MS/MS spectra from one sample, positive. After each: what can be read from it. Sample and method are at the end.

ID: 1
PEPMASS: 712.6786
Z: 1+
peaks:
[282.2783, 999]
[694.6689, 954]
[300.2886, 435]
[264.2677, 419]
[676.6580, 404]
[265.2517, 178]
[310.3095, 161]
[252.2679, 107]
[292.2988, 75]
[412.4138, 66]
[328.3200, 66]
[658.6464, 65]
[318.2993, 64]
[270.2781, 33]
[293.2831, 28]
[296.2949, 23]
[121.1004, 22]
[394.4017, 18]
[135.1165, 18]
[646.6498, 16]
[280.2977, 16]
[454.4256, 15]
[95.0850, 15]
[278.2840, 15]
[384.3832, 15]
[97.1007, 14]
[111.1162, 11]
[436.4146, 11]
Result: Fragments: 694.6689 C44H88NO4+, 300.2886 C18H38NO2+, 282.2783 C18H36NO+. Likely formula C44H89NO5 ([M+H]+, ion C44H90NO5+). Class: Sphingolipids. RT 1541 s.

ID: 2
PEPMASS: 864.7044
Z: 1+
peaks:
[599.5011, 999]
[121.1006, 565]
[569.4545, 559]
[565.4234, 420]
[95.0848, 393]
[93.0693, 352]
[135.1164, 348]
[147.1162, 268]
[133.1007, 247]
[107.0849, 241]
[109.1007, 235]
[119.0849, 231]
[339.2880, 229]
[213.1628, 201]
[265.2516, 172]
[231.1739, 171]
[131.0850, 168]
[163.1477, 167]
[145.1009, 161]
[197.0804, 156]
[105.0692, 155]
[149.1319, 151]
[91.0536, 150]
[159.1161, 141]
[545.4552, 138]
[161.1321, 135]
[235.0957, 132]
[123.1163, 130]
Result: Main product ions: 599.5011 C39H67O4+, 569.4545 C37H61O4+, 565.4234 C37H57O4+, 121.1006 C9H13+, 95.0848 C7H11+, 93.0693 C7H9+. [M+NH4]+ of TG 52:8, C55H90O6 (rule-based lipid annotation). RT 1569 s.

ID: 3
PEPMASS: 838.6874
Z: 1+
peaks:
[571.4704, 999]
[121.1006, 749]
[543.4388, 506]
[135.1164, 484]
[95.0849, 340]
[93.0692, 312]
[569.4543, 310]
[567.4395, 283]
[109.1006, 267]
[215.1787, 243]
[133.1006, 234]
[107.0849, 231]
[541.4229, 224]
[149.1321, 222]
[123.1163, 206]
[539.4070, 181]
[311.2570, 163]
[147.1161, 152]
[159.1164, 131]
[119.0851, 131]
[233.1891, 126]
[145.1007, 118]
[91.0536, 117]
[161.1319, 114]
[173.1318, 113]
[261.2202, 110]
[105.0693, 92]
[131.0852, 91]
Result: Peaks explained: 571.4704 C37H63O4+, 543.4388 C35H59O4+, 135.1164 C10H15+, 121.1006 C9H13+, 95.0849 C7H11+, 93.0692 C7H9+. Lipid: TG 50:7 (C53H88O6, [M+NH4]+). RT 1540 s.

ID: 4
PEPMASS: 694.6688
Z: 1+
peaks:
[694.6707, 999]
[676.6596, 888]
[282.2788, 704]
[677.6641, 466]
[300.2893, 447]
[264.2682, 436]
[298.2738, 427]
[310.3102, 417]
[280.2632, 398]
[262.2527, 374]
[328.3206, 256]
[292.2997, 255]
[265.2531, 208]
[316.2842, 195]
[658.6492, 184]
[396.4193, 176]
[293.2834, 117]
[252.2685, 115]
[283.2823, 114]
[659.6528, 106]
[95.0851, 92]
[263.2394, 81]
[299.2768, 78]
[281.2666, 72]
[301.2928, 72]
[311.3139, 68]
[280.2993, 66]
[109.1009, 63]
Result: Fragment formulas: 676.6596 C44H86NO3+, 310.3102 C20H40NO+, 300.2893 C18H38NO2+, 298.2738 C18H36NO2+, 282.2788 C18H36NO+, 264.2682 C18H34N+. Ion formula C44H88NO4+; adduct and structure open. RT 1532 s.

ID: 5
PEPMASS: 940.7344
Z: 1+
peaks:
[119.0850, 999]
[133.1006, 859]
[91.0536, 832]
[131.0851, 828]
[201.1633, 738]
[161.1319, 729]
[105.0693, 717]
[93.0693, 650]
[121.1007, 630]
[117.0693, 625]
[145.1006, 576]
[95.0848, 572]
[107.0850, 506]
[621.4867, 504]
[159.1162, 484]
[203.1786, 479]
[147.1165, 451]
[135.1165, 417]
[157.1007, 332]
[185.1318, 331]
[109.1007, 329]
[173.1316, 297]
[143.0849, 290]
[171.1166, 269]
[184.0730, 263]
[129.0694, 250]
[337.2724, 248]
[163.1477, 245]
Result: Assigned ions: 133.1006 C10H13+, 119.0850 C9H11+. Likely formula C61H94O6 ([M+NH4]+, ion C61H98NO6+). Class: Glycerolipids. RT 1564 s.

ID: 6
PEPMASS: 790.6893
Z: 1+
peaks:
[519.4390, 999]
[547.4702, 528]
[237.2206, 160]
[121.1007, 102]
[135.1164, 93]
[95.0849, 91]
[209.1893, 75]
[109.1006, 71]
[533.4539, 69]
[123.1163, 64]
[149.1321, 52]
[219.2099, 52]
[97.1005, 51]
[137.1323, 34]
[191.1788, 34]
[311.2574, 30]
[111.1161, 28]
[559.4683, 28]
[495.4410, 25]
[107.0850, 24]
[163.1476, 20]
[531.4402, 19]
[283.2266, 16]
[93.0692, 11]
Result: Main product ions: 547.4702 C35H63O4+, 519.4390 C33H59O4+, 237.2206 C16H29O+, 121.1007 C9H13+. Level 3: TG 46:3 | C49H88O6 | [M+NH4]+. RT 1574 s.

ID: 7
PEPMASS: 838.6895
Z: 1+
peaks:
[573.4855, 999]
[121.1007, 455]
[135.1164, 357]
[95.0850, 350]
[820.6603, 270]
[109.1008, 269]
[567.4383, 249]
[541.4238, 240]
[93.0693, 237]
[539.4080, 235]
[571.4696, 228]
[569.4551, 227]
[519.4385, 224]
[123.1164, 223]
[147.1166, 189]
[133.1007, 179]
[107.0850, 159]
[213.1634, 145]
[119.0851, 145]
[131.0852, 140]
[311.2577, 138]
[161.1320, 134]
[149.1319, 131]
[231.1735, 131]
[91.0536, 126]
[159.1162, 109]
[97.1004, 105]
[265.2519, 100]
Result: Fragments: 573.4855 C37H65O4+, 135.1164 C10H15+, 121.1007 C9H13+, 95.0850 C7H11+. triacylglycerol; TG 50:7; C53H88O6; [M+NH4]+. Only the total of carbons and double bonds is known. RT 1554 s.

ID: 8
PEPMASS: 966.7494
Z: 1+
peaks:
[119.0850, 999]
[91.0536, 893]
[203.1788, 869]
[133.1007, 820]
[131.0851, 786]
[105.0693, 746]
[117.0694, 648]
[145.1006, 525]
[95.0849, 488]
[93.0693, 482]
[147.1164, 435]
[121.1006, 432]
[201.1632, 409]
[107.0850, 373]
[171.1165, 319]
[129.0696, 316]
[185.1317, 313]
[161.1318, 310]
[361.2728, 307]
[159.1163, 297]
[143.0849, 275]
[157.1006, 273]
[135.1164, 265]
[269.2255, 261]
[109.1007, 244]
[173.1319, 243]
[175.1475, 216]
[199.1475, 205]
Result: Assigned ions: 203.1788 C15H23+, 119.0850 C9H11+, 91.0536 C7H7+. Likely formula C63H96O6 ([M+NH4]+, ion C63H100NO6+). Class: Glycerolipids. RT 1573 s.

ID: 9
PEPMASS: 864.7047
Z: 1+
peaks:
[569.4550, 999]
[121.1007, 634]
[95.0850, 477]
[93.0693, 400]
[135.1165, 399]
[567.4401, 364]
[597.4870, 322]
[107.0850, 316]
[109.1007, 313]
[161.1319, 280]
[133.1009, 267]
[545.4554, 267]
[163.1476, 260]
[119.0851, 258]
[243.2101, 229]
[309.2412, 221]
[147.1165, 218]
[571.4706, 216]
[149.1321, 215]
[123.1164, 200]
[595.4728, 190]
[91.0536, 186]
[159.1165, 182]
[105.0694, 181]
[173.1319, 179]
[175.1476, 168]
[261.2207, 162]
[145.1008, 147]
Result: Peaks explained: 569.4550 C37H61O4+, 121.1007 C9H13+, 95.0850 C7H11+. triacylglycerol; TG 52:8; C55H90O6; [M+NH4]+. RT 1549 s.

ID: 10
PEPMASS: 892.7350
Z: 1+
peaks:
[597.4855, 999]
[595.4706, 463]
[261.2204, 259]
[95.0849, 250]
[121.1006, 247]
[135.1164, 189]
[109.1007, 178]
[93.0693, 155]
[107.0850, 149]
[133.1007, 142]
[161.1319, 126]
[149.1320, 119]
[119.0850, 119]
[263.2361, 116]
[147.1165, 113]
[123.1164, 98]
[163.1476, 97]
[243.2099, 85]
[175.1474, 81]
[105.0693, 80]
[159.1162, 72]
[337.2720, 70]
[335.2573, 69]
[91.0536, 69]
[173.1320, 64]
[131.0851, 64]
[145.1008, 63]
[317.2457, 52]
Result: Fragments: 597.4855 C39H65O4+, 595.4706 C39H63O4+, 261.2204 C18H29O+. triacylglycerol; TG 54:8; C57H94O6; [M+NH4]+. Sum composition; the individual chains are not resolved. RT 1578 s.

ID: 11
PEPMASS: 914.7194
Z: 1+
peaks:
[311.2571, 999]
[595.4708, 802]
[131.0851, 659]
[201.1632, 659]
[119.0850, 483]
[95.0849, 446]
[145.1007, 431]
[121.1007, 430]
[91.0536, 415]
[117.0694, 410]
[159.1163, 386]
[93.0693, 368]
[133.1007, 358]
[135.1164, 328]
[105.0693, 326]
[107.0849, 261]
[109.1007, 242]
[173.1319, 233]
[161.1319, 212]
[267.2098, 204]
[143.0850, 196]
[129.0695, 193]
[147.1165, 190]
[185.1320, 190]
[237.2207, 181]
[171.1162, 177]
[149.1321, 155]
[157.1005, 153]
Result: Main product ions: 595.4708 C39H63O4+, 311.2571 C19H35O3+, 131.0851 C10H11+. triacylglycerol; TG 56:11; C59H92O6; [M+NH4]+. RT 1547 s.

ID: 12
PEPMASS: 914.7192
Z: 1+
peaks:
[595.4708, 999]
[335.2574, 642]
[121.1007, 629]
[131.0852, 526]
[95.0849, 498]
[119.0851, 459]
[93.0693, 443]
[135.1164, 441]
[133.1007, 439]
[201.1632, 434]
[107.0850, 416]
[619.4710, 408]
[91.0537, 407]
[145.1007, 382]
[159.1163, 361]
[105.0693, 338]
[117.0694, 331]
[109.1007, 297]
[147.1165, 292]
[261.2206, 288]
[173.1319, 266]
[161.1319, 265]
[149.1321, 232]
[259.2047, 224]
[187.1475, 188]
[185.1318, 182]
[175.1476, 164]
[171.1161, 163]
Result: Fragment formulas: 595.4708 C39H63O4+, 335.2574 C21H35O3+, 131.0852 C10H11+, 121.1007 C9H13+. [M+NH4]+ of TG 56:11, C59H92O6 (rule-based lipid annotation). Only the total of carbons and double bonds is known. RT 1534 s.

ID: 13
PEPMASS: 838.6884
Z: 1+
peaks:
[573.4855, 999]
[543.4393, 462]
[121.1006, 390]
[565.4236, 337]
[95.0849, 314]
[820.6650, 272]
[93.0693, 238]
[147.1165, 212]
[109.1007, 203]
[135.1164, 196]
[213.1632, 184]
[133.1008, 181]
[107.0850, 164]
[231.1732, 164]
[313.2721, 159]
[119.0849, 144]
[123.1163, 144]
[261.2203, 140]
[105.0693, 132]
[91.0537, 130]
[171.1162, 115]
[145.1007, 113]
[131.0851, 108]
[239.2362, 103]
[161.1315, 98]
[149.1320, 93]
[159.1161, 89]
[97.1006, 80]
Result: Assigned ions: 573.4855 C37H65O4+, 565.4236 C37H57O4+, 543.4393 C35H59O4+, 121.1006 C9H13+. Lipid: TG 50:7 (C53H88O6, [M+NH4]+). Only the total of carbons and double bonds is known. RT 1563 s.

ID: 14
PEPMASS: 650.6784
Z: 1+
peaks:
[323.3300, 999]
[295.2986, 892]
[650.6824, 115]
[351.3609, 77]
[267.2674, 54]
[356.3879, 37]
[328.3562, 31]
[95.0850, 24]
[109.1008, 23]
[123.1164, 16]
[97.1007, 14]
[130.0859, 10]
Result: Fragments: 351.3609 C24H47O+, 323.3300 C22H43O+, 295.2986 C20H39O+, 267.2674 C18H35O+. Best ion formula, uncertain: C43H88NO2+. RT 1577 s.

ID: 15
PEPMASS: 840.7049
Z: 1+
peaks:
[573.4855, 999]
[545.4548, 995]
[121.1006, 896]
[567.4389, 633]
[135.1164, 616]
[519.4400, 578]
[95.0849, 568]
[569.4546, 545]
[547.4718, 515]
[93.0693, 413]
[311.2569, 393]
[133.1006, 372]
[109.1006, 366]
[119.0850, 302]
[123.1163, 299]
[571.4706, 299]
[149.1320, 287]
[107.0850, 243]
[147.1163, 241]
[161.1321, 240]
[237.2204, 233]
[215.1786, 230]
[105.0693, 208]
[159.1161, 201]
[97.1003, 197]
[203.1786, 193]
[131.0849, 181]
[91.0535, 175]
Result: Peaks explained: 573.4855 C37H65O4+, 545.4548 C35H61O4+, 121.1006 C9H13+. [M+NH4]+ of TG 50:6, C53H90O6 (rule-based lipid annotation). Sum composition; the individual chains are not resolved. RT 1575 s.

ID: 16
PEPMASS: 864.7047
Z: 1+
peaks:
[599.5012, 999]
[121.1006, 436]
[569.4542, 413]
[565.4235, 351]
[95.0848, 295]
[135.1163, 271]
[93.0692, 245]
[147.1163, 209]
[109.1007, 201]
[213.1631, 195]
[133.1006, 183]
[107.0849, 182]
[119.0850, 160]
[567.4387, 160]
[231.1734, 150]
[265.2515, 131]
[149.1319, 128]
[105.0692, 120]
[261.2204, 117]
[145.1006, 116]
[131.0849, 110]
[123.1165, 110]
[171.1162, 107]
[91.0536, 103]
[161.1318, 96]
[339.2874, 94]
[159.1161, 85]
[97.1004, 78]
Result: Assigned ions: 599.5012 C39H67O4+, 569.4542 C37H61O4+, 565.4235 C37H57O4+, 121.1006 C9H13+. Lipid: TG 52:8 (C55H90O6, [M+NH4]+). Sum composition; the individual chains are not resolved. RT 1559 s.

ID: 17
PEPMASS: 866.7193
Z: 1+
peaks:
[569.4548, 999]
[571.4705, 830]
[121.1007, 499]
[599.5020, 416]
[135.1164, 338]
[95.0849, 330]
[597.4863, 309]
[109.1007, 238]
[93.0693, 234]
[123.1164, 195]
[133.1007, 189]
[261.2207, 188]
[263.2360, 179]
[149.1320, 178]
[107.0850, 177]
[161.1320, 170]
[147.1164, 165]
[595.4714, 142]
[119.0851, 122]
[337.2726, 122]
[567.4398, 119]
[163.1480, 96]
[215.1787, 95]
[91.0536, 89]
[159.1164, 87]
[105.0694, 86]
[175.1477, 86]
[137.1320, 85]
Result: Assigned ions: 599.5020 C39H67O4+, 571.4705 C37H63O4+, 569.4548 C37H61O4+, 135.1164 C10H15+, 121.1007 C9H13+, 95.0849 C7H11+. triacylglycerol; TG 52:7; C55H92O6; [M+NH4]+. Only the total of carbons and double bonds is known. RT 1571 s.

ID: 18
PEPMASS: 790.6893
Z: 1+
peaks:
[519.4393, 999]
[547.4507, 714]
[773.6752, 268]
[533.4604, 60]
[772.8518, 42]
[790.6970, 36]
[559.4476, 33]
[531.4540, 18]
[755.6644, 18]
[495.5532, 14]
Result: Likely formula C49H88O6 ([M+NH4]+, ion C49H92NO6+). Class: Glycerolipids. RT 1575 s.

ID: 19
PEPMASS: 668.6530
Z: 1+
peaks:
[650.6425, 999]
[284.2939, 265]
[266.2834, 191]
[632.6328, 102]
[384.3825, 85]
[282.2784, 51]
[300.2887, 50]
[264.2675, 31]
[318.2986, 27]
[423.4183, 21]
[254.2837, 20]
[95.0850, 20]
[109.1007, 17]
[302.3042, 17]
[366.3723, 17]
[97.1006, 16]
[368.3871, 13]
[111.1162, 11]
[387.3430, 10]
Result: Fragment formulas: 650.6425 C42H84NO3+, 284.2939 C18H38NO+. Likely formula C42H85NO4 ([M+H]+, ion C42H86NO4+). Class: Sphingolipids. RT 1534 s.

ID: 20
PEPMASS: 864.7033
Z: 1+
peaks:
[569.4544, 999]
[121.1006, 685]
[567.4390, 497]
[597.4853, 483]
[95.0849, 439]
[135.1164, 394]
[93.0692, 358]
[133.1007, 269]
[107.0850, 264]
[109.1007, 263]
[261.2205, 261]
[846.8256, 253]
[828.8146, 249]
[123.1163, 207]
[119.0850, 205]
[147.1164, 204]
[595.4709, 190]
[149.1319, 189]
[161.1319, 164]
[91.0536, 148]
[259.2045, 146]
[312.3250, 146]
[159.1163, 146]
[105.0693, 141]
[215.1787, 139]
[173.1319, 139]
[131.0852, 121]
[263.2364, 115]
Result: Main product ions: 597.4853 C39H65O4+, 569.4544 C37H61O4+, 567.4390 C37H59O4+, 121.1006 C9H13+. triacylglycerol; TG 52:8; C55H90O6; [M+NH4]+. Only the total of carbons and double bonds is known. RT 1539 s.

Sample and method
Source given for the study: soil microbial community
Mass spectrometer: LTQ Orbitrap Velos Pro
Preparation in this study: Soil extracted with MPLEx (chloroform/methanol/water); lipid layer analysed by reversed-phase LC-MS/MS (CSH C18, 34 min gradient) on an LTQ Orbitrap Velos Pro, positive mode, HCD and CID.
Time: 20 min after wet-up
Treatment: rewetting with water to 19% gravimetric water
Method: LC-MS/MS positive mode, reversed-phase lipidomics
Material: arid grassland soil
Project: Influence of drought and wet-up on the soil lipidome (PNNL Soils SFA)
Keywords: soil lipidomics, drought, wet-up
